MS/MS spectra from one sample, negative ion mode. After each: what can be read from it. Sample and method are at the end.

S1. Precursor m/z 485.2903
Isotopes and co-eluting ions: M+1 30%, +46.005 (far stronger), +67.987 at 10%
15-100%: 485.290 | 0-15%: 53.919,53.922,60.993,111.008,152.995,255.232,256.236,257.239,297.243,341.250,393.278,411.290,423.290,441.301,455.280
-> C29H41O6-; most likely C29H42O6 as [M-H]-. No structure assigned. (p = 0.96). RT = 4.8 min Collision energy 30.
Assigned peaks: 60.993 CHO3-; 111.008 C5H3O3-; 255.232 C16H31O2-; 297.243 C18H33O3- loss of C11H8O3; 393.278 C27H37O2- loss of C2H4O4; 411.290 C27H39O3- loss of C2H2O3; 423.290 C28H39O3- loss of CH2O3; 441.301 C28H41O4- loss of CO2; 455.280 C28H39O5- loss of CH2O; 485.290 precursor

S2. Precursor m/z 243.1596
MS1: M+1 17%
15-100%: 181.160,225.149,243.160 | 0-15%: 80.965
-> Ion formula C13H23O4-; adduct and structure open. Class: Fatty Acyls. (p = 1.00). RT = 4.8 min Collision energy 30.
Assigned peaks: 181.160 C12H21O- loss of CH2O3; 225.149 C13H21O3- loss of H2O; 243.160 precursor

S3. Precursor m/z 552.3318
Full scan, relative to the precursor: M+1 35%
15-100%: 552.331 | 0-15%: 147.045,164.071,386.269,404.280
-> C33H46NO6-; most likely C33H47NO6 as [M-H]-. No structure assigned. Class: Steroids and steroid derivatives. (p = 0.98). RT = 4.8 min Collision energy 30.
Assigned peaks: 147.045 C9H7O2-; 164.071 C9H10NO2-; 386.269 C24H36NO3- loss of C9H10O3; 404.280 C24H38NO4- loss of C9H8O2; 552.331 precursor
Ranked candidates for C33H47NO6 [M-H]-: 0.12 CC(CCC(=O)NC(Cc1ccccc1)C(=O)O)C1CCC2C3C(=O)C(O)C4CC(O)CCC4(C)C3CCC12C (in silico); 0.09 CC(CCC(=O)NC(Cc1ccccc1)C(=O)O)C1CCC2C3C(O)CC4CC(O)CCC4(C)C3CC(=O)C12C (in silico); 0.79 not listed

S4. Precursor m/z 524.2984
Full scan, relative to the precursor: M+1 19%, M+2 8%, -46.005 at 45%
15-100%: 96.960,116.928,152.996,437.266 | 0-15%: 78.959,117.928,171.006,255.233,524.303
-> Ion formula C24H47NO9P-; adduct and structure open. Class: Glycerophospholipids. (p = 1.00). RT = 4.9 min Collision energy 30.
Assigned peaks: 78.959 O3P-; 152.996 C3H6O5P-; 171.006 C3H8O6P-; 437.266 C21H42O7P- loss of C3H5NO2; 524.303 precursor

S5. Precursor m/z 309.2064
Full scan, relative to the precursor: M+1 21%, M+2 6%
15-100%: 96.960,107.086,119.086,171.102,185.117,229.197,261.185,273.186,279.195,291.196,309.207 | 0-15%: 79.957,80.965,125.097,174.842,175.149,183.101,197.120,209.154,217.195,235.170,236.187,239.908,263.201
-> Ion formula C18H29O4-; adduct and structure open. (p = 1.00). RT = 4.9 min Collision energy 30.
Assigned peaks: 107.086 C8H11-; 119.086 C9H11- loss of C9H18O4; 171.102 C9H15O3- loss of C9H14O; 175.149 C13H19- loss of C5H10O4; 185.117 C10H17O3- loss of C8H12O; 209.154 C13H21O2- loss of C5H8O2; 229.197 C17H25- loss of CH4O4; 235.170 C15H23O2- loss of C3H6O2; 261.185 C17H25O2- loss of CH4O2; 263.201 C17H27O2- loss of CH2O2; 273.186 C18H25O2- loss of 2 H2O; 279.195 C17H27O3- loss of CH2O; 291.196 C18H27O3- loss of H2O; 309.207 precursor

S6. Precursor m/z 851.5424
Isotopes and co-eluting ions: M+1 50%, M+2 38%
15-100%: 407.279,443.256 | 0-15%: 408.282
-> Ion formula C48H80ClO10-; adduct and structure open. This ion alone may not settle the call. (p = 0.96). RT = 4.9 min Collision energy 30.
Assigned peaks: 407.279 C24H39O5-; 443.256 C24H40ClO5-

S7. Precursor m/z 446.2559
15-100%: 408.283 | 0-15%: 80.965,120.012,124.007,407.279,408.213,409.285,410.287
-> Unassigned. RT = 4.9 min Collision energy 30.

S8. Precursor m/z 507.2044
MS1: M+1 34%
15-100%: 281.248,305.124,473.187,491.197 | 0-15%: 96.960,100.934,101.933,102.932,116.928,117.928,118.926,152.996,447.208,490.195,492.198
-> Unknown. RT = 4.9 min Collision energy 30.

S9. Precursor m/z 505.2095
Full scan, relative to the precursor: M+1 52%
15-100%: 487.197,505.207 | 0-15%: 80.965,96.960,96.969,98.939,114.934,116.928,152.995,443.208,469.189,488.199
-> Unknown. RT = 4.9 min Collision energy 30.

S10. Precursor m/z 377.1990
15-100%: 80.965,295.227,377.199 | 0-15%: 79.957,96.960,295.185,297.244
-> Ion formula C18H33O6S-; adduct and structure open. (p = 0.99). RT = 4.9 min Collision energy 30.
Assigned peaks: 80.965 HO3S-; 96.960 HO4S-; 295.227 C18H31O3- loss of H2O3S; 297.244 C18H33O3- loss of SO3; 377.199 precursor

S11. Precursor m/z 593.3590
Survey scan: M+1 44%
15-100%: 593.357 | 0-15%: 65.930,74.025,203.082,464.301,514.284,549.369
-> [M-H]- of C35H50N2O6: Trp-CA, CC(CCC(=O)NC(Cc1c[nH]c2ccccc12)C(=O)O)C1CCC2C3C(O)CC4CC(O)CCC4(C)C3CC(O)C12C, or an isomer much like it. Class: Steroids and steroid derivatives. (p = 0.91). RT = 4.9 min Collision energy 30.
Assigned peaks: 74.025 C2H4NO2-; 203.082 C11H11N2O2-; 464.301 C26H42NO6- loss of C9H7N; 514.284 C32H38N2O4-•; 549.369 C34H49N2O4- loss of CO2; 593.357 precursor
Ranked candidates for C35H50N2O6 [M-H]-: 0.20 Trp-CA, CC(CCC(=O)NC(Cc1c[nH]c2ccccc12)C(=O)O)C1CCC2C3C(O)CC4CC(O)CCC4(C)C3CC(O)C12C; 0.04 CC(CCC(=O)n1cc(CC(N)C(=O)O)c2ccccc21)C1CCC2C3C(O)CC4CC(O)CCC4(C)C3CC(O)C12C; 0.03 CC(CCC(=O)NC(Cc1c[nH]c2ccccc12)C(=O)O)C1C(O)CC2C3C(O)CC4CC(O)CCC4(C)C3CCC21C (in silico); 0.73 not listed

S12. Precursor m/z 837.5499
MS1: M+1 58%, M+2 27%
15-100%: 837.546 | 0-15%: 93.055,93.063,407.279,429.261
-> Ion formula C48H78NaO10-; adduct and structure open. This ion alone may not settle the call. (p = 0.94). RT = 5.0 min Collision energy 30.
Assigned peaks: 93.055 C3H9O3-; 407.279 C24H39O5-; 429.261 C24H38NaO5-; 837.546 precursor

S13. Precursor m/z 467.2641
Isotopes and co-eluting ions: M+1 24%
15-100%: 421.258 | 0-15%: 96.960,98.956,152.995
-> Ion formula C25H39O8-; adduct and structure open. Class: Steroids and steroid derivatives. (p = 1.00). RT = 5.0 min Collision energy 30.
Assigned peaks: 421.258 C24H37O6- loss of CH2O2

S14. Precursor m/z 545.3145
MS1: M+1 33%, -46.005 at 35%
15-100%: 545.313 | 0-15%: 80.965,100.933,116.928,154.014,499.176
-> Unassigned. RT = 5.0 min Collision energy 30.

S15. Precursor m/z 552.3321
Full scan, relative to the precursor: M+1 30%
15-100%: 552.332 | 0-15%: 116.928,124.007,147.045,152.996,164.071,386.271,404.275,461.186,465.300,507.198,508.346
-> No annotation. RT = 5.0 min Collision energy 30.

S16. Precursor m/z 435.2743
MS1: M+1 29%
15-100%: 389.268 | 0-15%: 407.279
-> Ion formula C25H39O6-; adduct and structure open. Class: Steroids and steroid derivatives. (p = 1.00). RT = 5.1 min Collision energy 30.
Assigned peaks: 389.268 C24H37O4- loss of CH2O2; 407.279 C24H39O5- loss of CO

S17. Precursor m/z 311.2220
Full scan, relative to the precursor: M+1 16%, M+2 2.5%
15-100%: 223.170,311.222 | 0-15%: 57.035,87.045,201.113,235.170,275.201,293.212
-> Ion formula C18H31O4-; adduct and structure open. Class: Fatty Acyls. May be an in-source fragment. (p = 1.00). RT = 5.1 min Collision energy 30.
Assigned peaks: 87.045 C4H7O2-; 201.113 C10H17O4- loss of C8H14; 223.170 C14H23O2- loss of C4H8O2; 235.170 C15H23O2- loss of C3H8O2; 275.201 C18H27O2- loss of 2 H2O; 293.212 C18H29O3- loss of H2O; 311.222 precursor

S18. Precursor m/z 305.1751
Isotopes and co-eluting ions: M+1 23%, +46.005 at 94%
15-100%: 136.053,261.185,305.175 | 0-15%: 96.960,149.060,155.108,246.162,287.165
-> Ion formula C18H25O4-; adduct and structure open. (p = 1.00). RT = 5.1 min Collision energy 30.
Assigned peaks: 136.053 C8H8O2-•; 149.060 C9H9O2- loss of C9H16O2; 155.108 C9H15O2- loss of C9H10O2; 261.185 C17H25O2- loss of CO2; 287.165 C18H23O3- loss of H2O; 305.175 precursor

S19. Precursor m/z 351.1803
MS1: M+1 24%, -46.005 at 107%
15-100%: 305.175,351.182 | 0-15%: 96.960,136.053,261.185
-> Ion formula C19H27O6-; adduct and structure open. (p = 0.99). RT = 5.1 min Collision energy 30.
Assigned peaks: 261.185 C17H25O2- loss of C2H2O4; 305.175 C18H25O4- loss of CH2O2; 351.182 precursor

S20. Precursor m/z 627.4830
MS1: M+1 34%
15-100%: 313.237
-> Ion formula C36H67O8-; adduct and structure open. Class: Fatty Acyls. (p = 0.96). RT = 5.1 min Collision energy 30.
Assigned peaks: 313.237 C18H33O4-

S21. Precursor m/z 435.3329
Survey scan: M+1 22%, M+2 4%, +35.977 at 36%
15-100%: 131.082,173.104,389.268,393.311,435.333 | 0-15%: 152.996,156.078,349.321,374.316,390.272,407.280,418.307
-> Ion formula C24H43N4O3-; adduct and structure open. Class: Carboxylic acids and derivatives. (p = 1.00). RT = 5.1 min Collision energy 30.
Assigned peaks: 131.082 C5H11N2O2-; 156.078 C6H10N3O2-; 173.104 C6H13N4O2-; 349.321 C22H41N2O- loss of C2H2N2O2; 374.316 C23H40N3O- loss of CH3NO2; 389.268 C22H35N3O3-•; 393.311 C23H41N2O3- loss of CH2N2; 418.307 C24H40N3O3- loss of NH3; 435.333 precursor

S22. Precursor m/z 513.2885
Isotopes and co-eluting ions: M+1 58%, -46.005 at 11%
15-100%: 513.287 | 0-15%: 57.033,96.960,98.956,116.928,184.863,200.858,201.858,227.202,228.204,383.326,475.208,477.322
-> Not annotated. RT = 5.1 min Collision energy 30.

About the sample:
Organism or sample type: Mus musculus
Instrument: Thermo Orbitrap Exploris 120
This injection: strain: C57BL/6J; treatment: saline control (gavage); dose: 0 mg/kg; extract: 80% methanol-water; material: ileal contents; time: 8 weeks
Title: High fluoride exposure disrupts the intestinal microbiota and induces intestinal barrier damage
